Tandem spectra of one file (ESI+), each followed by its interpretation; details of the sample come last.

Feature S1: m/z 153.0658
80.050:13[C5H6N+ loss of C2H3NO2] 92.049:24[C6H6N+ loss of CH3NO2] 108.045:52[C6H6NO+ loss of CH3NO] 110.035:27 110.060:47[C6H8NO+ loss of HNCO] 126.055:29[C6H8NO2+ loss of HCN] 136.039:41[C7H6NO2+ loss of NH3] 137.107:11 151.061:23 153.066:100[C7H9N2O2+ precursor]
Interpretation: [M+H]+ of C7H8N2O2: N1-Methyl-2-pyridone-5-carboxamide, Cn1cc(C(N)=O)ccc1=O. Class: Pyridines and derivatives. Confidence 0.95. RT 24 s.
Chance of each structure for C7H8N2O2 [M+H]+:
- 95% N1-Methyl-2-pyridone-5-carboxamide, Cn1cc(C(N)=O)ccc1=O
- 5% other

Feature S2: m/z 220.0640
84.044:83[C4H6NO+ loss of C4H8O3S] 85.028:36[C4H5O2+ loss of C4H9NO2S] 88.040:45[C3H6NO2+ loss of C5H8O2S] 112.039:9[C5H6NO2+ loss of C3H8O2S] 130.050:100[C5H8NO3+ loss of C3H6OS] 132.044:15[C8H6NO+ loss of H8O3S] 137.013:12 144.099:7 148.061:32[C5H10NO4+ loss of C3H4S] 158.059:9
Interpretation: C8H14NO4S+; most likely C8H13NO4S as [M+H]+. No structure assigned. Class: Carboxylic acids and derivatives. Confidence 0.96. RT 25 s.

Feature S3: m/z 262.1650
84.081:6[C5H10N+ loss of C7H14O5] 85.028:100[C4H5O2+ loss of C8H19NO3] 99.044:14[C5H7O2+ loss of C7H17NO3] 111.092:4 114.067:12 144.102:18[C7H14NO2+ loss of C5H10O3] 145.049:13[C6H9O4+ loss of C6H15NO] 167.071:7[C9H11O3+ loss of C3H13NO2] 260.148:7 262.165:24[C12H24NO5+ precursor]
Interpretation: Level 3: CAR 5:0;O | C12H23NO5 | [M+H]+. RT 26 s.

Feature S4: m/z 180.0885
110.035:77[C4H4N3O+ loss of C3H6N2] 122.058:16 134.096:15 135.030:49[C5H3N4O+ loss of C2H7N] 137.082:19[C6H9N4+ loss of HNCO] 147.053:12 153.041:35 162.080:11 165.065:9 180.088:100[C7H10N5O+ precursor]
Interpretation: C7H10N5O+; most likely C7H9N5O as [M+H]+. No structure assigned. Class: Imidazopyrimidines. Confidence 0.95. RT 26 s.
Chance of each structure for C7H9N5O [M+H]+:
- 52% CN(C)c1nc2nc[nH]c2c(=O)[nH]1
- 48% other

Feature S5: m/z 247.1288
72.081:20[C4H10N+ loss of C6H9NO5] 84.045:100[C4H6NO+ loss of C6H13NO4] 125.070:28[C6H9N2O+ loss of C4H10O4] 126.055:21[C6H8NO2+ loss of C4H11NO3] 130.051:16[C5H8NO3+ loss of C5H11NO2] 138.054:20[C7H8NO2+ loss of C3H11NO3] 144.064:20[C6H10NO3+ loss of C4H9NO2] 156.102:20[C8H14NO2+ loss of C2H5NO3] 181.098:70[C9H13N2O2+ loss of CH6O3] 184.097:54[C9H14NO3+ loss of CH5NO2]
Interpretation: C10H19N2O5+; most likely C10H18N2O5 as [M+H]+. No structure assigned. Class: Carboxylic acids and derivatives. Confidence 0.91. RT 28 s.
Chance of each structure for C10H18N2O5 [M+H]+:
- 23% gamma-glutamylvaline, CC(C)C(NC(=O)CCC(N)C(=O)O)C(=O)O
- 4% 2-amino-5-[[(1S)-1-carboxybutyl]amino]-5-oxopentanoic acid, CCCC(NC(=O)CCC(N)C(=O)O)C(=O)O
- 73% other

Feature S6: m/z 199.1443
95.060:7[C5H7N2+ loss of C5H12O2] 100.076:21[C5H10NO+ loss of C5H9NO] 109.076:100[C6H9N2+ loss of C4H10O2] 110.083:66 111.091:13[C6H11N2+ loss of C4H8O2] 122.085:8 123.092:9[C7H11N2+ loss of C3H8O2] 135.091:10[C8H11N2+ loss of C2H8O2] 163.123:23[C10H15N2+ loss of 2 H2O] 181.134:39[C10H17N2O+ loss of H2O]
Interpretation: The ion is C10H19N2O2+. Class: Azoles. Confidence 0.98. RT 30 s.

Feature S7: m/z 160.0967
70.066:7[C4H8N+ loss of C3H6O3] 85.065:5[C5H9O+ loss of C2H5NO2] 86.060:7[C4H8NO+ loss of C3H6O2] 100.075:100[C5H10NO+ loss of C2H4O2] 101.080:6 112.021:10 113.029:27 114.032:6 127.075:5 158.027:14
Interpretation: C7H14NO3+; most likely C7H13NO3 as [M+H]+. No structure assigned. Confidence 0.98. RT 34 s.
Chance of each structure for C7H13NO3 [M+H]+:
- 37% C2:0 N-Acyl 5-aminovaleric acid, CC(=O)NCCCCC(=O)O
- 4% 3-morpholin-4-ylpropanoic acid, O=C(O)CCN1CCOCC1
- 59% other

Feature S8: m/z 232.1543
85.028:100[C4H5O2+ loss of C7H17NO2] 86.097:17[C5H12N+ loss of C6H10O4] 98.061:8[C5H8NO+ loss of C6H14O3] 109.065:9[C7H9O+ loss of C4H13NO3] 135.080:8[C9H11O+ loss of C2H11NO3] 137.097:8[C9H13O+ loss of C2H9NO3] 144.100:14[C7H14NO2+ loss of C4H8O2] 159.090:11 173.080:15[C8H13O4+ loss of C3H9N] 232.152:9
Interpretation: Fragments are those of a acylcarnitine. Mass fits CAR 4:0, C11H21NO4, as [M+H]+. RT 37 s.

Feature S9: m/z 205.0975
115.053:16[C9H7+ loss of C2H6N2O2] 118.065:95[C8H8N+ (piece *c1c[nH]c2ccccc12)] 130.065:17[C9H8N+ indolylmethyl (quinolinium)] 132.081:31[C9H10N+ (piece *Cc1c[nH]c2ccccc12)] 142.065:23[C10H8N+ loss of CH5NO2] 143.072:42 144.081:45[C10H10N+ loss of CH3NO2] 146.060:100[C9H8NO+ loss of C2H5NO] 159.091:21[C10H11N2+ tryptophan immonium] 170.060:16[C11H8NO+ loss of H2O + NH3]
Interpretation: C11H12N2O2, seen as [M+H]+. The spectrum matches Tryptophan, NC(Cc1c[nH]c2ccccc12)C(=O)O (MSI level 2). Compound class: Indoles and derivatives. RT 53 s.

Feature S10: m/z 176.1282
79.055:6[C6H7+ loss of C2H11NO3] 81.070:6[C6H9+ loss of C2H9NO3] 85.029:2 95.086:11[C7H11+ loss of CH7NO3] 97.065:100[C6H9O+ loss of C2H9NO2] 98.069:9 105.042:2 114.091:2 123.081:7[C8H11O+ loss of 2 H2O + NH3] 141.090:13[C8H13O2+ loss of H2O + NH3]
Interpretation: C8H18NO3+; most likely C8H14O3 as [M+NH4]+. No structure assigned. Confidence 0.97. RT 68 s.

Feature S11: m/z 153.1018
107.061:10[C6H7N2+ loss of C2H6O] 108.020:8 109.076:7[C6H9N2+ loss of C2H4O] 121.076:26[C7H9N2+ loss of CH4O] 122.083:47 123.091:45[C7H11N2+ loss of CH2O] 124.098:9 135.092:100[C8H11N2+ loss of H2O] 136.095:8 153.103:14[C8H13N2O+ precursor]
Interpretation: C8H13N2O+; most likely C8H12N2O as [M+H]+. No structure assigned. Confidence 0.93. RT 71 s.
Chance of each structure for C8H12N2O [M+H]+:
- 30% 2-(3,6-dimethylpyrazin-2-yl)ethanol, Cc1cnc(C)c(CCO)n1
- 7% 2-(5,6-dimethylpyrazin-2-yl)ethanol, Cc1ncc(CCO)nc1C
- 6% Cc1cnc(CCO)c(C)n1 (in silico)
- 57% other

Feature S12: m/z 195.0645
65.039:25[C5H5+ loss of C5H6O4] 91.055:59[C7H7+ loss of C3H4O4] 93.033:100[C6H5O+ loss of C4H6O3] 107.050:24[C7H7O+ loss of C3H4O3] 110.037:34 111.043:46[C6H7O2+ loss of C4H4O2] 125.059:84[C7H9O2+ loss of C3H2O2] 135.044:44[C8H7O2+ loss of C2H4O2] 151.062:19 153.054:57[C8H9O3+ loss of C2H2O]
Interpretation: C10H11O4+; most likely C10H10O4 as [M+H]+. No structure assigned. Confidence 0.90. RT 73 s.
Chance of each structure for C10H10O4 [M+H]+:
- 43% Vanillin acetate, COc1cc(C=O)ccc1OC(C)=O
- 5% 3-acetyl-4-hydroxy-5-methoxybenzaldehyde, COc1cc(C=O)cc(C(C)=O)c1O
- 4% COc1cc(C(C)=O)ccc1OC=O (in silico)
- 3% 4-(1,3-dioxol-2-yl)-2-methoxyphenol, COc1cc(C2OC=CO2)ccc1O
- 45% other

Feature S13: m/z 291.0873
119.049:10[C8H7O+ loss of C7H8O5] 120.081:10 123.044:68[C7H7O2+ loss of C8H8O4] 139.039:100[C7H7O3+ loss of C8H8O3] 143.050:8[C10H7O+ loss of C5H8O5] 147.044:25[C9H7O2+ loss of C6H8O4] 161.061:17[C10H9O2+ loss of C5H6O4] 179.071:8[C10H11O3+ loss of C5H4O3] 207.065:19[C11H11O4+ loss of C4H4O2] 259.116:7
Interpretation: Formula C15H14O6, ion [M+H]+. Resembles epicatechin (Oc1cc(O)c2c(c1)OC(c1ccc(O)c(O)c1)C(O)C2) but not peak for peak; possibly an isomer. Could also be 3`,4,4`,5,7-Pentahydroxyflavan (Oc1cc(O)c2c(c1)OC(c1ccc(O)c(O)c1)CC2O). Compound class: Flavonoids. RT 79 s.

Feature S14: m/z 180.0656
77.039:16[C6H5+ loss of C3H5NO3] 95.049:23[C6H7O+ loss of C3H3NO2] 105.034:100[C7H5O+ loss of C2H5NO2] 106.038:6
Interpretation: The ion is C9H10NO3+. Class: Benzene and substituted derivatives. Confidence 1.00. RT 82 s.

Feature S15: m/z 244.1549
83.049:14[C5H7O+ loss of C7H15NO3] 85.029:100[C4H5O2+ loss of C8H17NO2] 95.049:13[C6H7O+ loss of C6H15NO3] 105.032:18[C7H5O+ loss of C5H17NO3] 124.075:8[C7H10NO+ loss of C5H12O3] 135.103:9[C6H15O3+ loss of C6H7NO] 144.103:9[C7H14NO2+ loss of C5H8O2] 146.060:16[C9H8NO+ loss of C3H14O3] 185.081:10[C9H13O4+ loss of C3H9N] 188.072:14
Interpretation: Level 3: CAR 5:1 | C12H21NO4 | [M+H]+. RT 83 s.

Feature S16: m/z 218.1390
97.064:24[C6H9O+ loss of C4H11NO3] 99.044:100[C5H7O2+ loss of C5H13NO2] 123.080:24[C8H11O+ loss of C2H9NO3] 125.060:22[C7H9O2+ loss of C3H11NO2] 127.075:23[C7H11O2+ loss of C3H9NO2] 141.091:32[C8H13O2+ loss of C2H7NO2] 155.107:31[C9H15O2+ loss of CH5NO2] 165.091:22[C10H13O2+ loss of 2 H2O + NH3] 183.101:41[C10H15O3+ loss of H2O + NH3] 210.044:24
Interpretation: C10H20NO4+; most likely C10H16O4 as [M+NH4]+. No structure assigned. Confidence 0.95. RT 87 s.
Chance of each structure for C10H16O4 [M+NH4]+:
- 32% 6,9-dioxo-decanoic acid, CC(=O)CCC(=O)CCCCC(=O)O
- 3% 4-acetyl-4-hydroxyoctane-2,7-dione, CC(=O)CCC(O)(CC(C)=O)C(C)=O
- 65% other

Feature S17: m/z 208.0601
89.039:2 91.055:2[C7H7+ loss of C3H3NO4] 105.033:8 116.049:12 134.060:16[C8H8NO+ loss of C2H2O3] 144.045:23[C9H6NO+ loss of CH2O2 + H2O] 148.040:8[C8H6NO2+ loss of C2H4O2] 149.060:3 162.055:100[C9H8NO2+ loss of CH2O2] 163.058:6
Interpretation: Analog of 2-oxo-1,2,3,4-tetrahydroquinoline-4-carboxylic acid (O=C1CC(C(=O)O)c2ccccc2N1); mass difference +15.9949, +O. Formula C10H9NO4, [M+H]+. Most simply an extra oxygen (hydroxylated or oxidized form), position undetermined. The link is tentative. RT 91 s.

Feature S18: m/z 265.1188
84.044:42[C4H6NO+ loss of C9H11NO3] 91.054:42[C7H7+ benzyl/tropylium] 92.057:3 105.034:3 120.081:8 129.067:4[C5H9N2O2+ loss of C8H8O2] 130.050:100[C5H8NO3+ (piece *C(CCC(=N)O)C(=O)O)] 131.053:4 136.076:12[C8H10NO+ (piece *N=C(O)Cc1ccccc1)] 147.077:7[C5H11N2O3+ loss of C8H6O]
Interpretation: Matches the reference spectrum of Phenylacetylglutamine. Formula C13H16N2O4, ion [M+H]+, structure N=C(O)CCC(N=C(O)Cc1ccccc1)C(=O)O. Class: Carboxylic acids and derivatives. RT 99 s.

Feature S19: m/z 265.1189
83.061:4[C4H7N2+ loss of C9H10O4] 84.044:42[C4H6NO+ loss of C9H11NO3] 91.054:46[C7H7+ benzyl/tropylium] 92.058:3 120.080:3 129.066:5[C5H9N2O2+ loss of C8H8O2] 130.050:100[C5H8NO3+ (piece *C(CCC(=N)O)C(=O)O)] 131.052:4 136.076:14[C8H10NO+ (piece *N=C(O)Cc1ccccc1)] 147.076:7[C5H11N2O3+ loss of C8H6O]
Interpretation: Neutral formula C13H16N2O4 ([M+H]+); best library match Phenylacetylglutamine, SMILES N=C(O)CCC(N=C(O)Cc1ccccc1)C(=O)O. Compound class: Carboxylic acids and derivatives. RT 105 s.

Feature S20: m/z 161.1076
91.054:4[C7H7+ loss of C3H6N2] 95.050:3 105.042:6 105.057:5 118.065:4[C8H8N+ loss of C2H5N] 120.080:3[C8H10N+ loss of C2H3N] 145.077:13[C9H9N2+ loss of CH4] 146.083:23 159.092:5 161.108:100[C10H13N2+ precursor]
Interpretation: C10H13N2+; most likely C10H12N2 as [M+H]+. No structure assigned. Confidence 0.96. RT 134 s.
Chance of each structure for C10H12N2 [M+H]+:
- 25% 2,5,6-Trimethylbenzimidazole, Cc1nc2cc(C)c(C)cc2[nH]1
- 75% other

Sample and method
Organism or sample type: Homo sapiens
Mass spectrometer: impact
Study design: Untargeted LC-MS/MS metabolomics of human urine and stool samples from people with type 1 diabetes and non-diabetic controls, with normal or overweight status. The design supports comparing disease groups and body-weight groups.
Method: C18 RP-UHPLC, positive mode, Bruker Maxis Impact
Material: Stool
Project: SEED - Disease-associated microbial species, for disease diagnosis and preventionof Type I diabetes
